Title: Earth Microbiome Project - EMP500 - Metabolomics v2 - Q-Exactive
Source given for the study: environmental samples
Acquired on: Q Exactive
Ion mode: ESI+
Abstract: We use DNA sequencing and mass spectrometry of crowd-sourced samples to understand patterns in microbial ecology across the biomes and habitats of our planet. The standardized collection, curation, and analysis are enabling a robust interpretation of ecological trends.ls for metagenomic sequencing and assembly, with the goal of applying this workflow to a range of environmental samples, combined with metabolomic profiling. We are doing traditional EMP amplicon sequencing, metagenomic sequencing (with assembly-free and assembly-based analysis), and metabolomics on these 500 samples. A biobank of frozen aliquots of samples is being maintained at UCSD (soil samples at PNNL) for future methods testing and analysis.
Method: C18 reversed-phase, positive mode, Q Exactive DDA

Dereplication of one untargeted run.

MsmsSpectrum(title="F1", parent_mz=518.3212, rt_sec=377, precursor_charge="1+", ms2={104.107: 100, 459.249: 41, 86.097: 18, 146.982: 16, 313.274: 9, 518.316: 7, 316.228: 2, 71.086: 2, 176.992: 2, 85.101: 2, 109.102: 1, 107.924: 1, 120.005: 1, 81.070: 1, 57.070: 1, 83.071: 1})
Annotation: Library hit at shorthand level: LPC 16:0 | C24H50NO7P | [M+Na]+. Branching and the place of the chain on the backbone are not determined. (lysophosphatidylcholine).
Peaks: 81.070 C6H9+ | 85.101 C6H13+ | 86.097 C5H12N+ | 104.107 C5H14NO+ | 109.102 C8H13+ | 146.982 C2H5NaO4P+ | 176.992 C3H7NaO5P+ | 313.274 C19H37O3+ | 459.249 C21H41NaO7P+ | 518.316 C24H50NNaO7P+ (precursor)

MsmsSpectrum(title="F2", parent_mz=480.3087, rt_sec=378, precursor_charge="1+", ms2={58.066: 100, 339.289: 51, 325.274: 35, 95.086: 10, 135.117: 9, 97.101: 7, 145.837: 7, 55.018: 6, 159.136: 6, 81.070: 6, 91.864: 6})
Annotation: [M+H]+ of LPE 18:1, C23H46NO7P (rule-based lipid annotation). The chain is known only by its carbons and double bonds.
Peaks: 55.018 C3H3O+ | 58.066 C3H8N+ | 81.070 C6H9+ | 95.086 C7H11+ | 97.101 C7H13+ | 135.117 C10H15+ | 325.274 C20H37O3+ | 339.289 C21H39O3+

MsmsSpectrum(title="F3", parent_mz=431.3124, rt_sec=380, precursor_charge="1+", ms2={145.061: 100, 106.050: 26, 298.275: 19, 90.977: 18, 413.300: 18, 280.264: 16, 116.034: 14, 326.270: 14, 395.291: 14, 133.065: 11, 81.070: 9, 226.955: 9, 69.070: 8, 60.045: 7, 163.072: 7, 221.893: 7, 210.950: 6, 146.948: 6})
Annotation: C22H43N2O6+; most likely C22H42N2O6 as [M+H]+. No structure assigned. Likely class: Carboxylic acids and derivatives.
Peaks: 60.045 C2H6NO+ | 69.070 C5H9+ | 81.070 C6H9+ | 106.050 C3H8NO3+ | 116.034 C4H6NO3+ | 133.065 C9H9O+ | 145.061 C5H9N2O3+ | 280.264 C18H34NO+ | 298.275 C18H36NO2+ | 326.270 C19H36NO3+ | 395.291 C22H39N2O4+ | 413.300 C22H41N2O5+
Structure candidates for C22H42N2O6 [M+H]+, most likely first: 0.30 N-3-hydroxy-13-methyl-hexadecanoyl glycyl-serine, CC(C)CCCCCCCCCCCC(O)CC(=O)NCC(=O)NC(CO)C(=O)O | 0.03 CCCCCCCCCCCCCCC(O)CC(=O)NCC(=O)NC(CO)C(=O)O (in silico) | 0.03 CCCC(C)CCCCCCCCCC(O)CC(=O)NCC(=O)NC(CO)C(=O)O | 0.64 something else

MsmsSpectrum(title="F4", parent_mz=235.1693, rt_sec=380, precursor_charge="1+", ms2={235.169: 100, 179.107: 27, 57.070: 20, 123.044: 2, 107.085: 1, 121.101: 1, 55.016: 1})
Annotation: Composition C15H23O2+; not identified further.
Peaks: 57.070 C4H9+ | 107.085 C8H11+ | 121.101 C9H13+ | 123.044 C7H7O2+ | 179.107 C11H15O2+ | 235.169 C15H23O2+ (precursor)

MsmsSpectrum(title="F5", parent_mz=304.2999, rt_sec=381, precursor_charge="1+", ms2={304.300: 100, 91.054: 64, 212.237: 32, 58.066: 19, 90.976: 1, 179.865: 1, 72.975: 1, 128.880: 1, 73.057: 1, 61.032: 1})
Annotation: Composition C21H38N+; not identified further. Likely class: Benzene and substituted derivatives.
Peaks: 58.066 C3H8N+ | 91.054 C7H7+ | 212.237 C14H30N+ | 304.300 C21H38N+ (precursor)
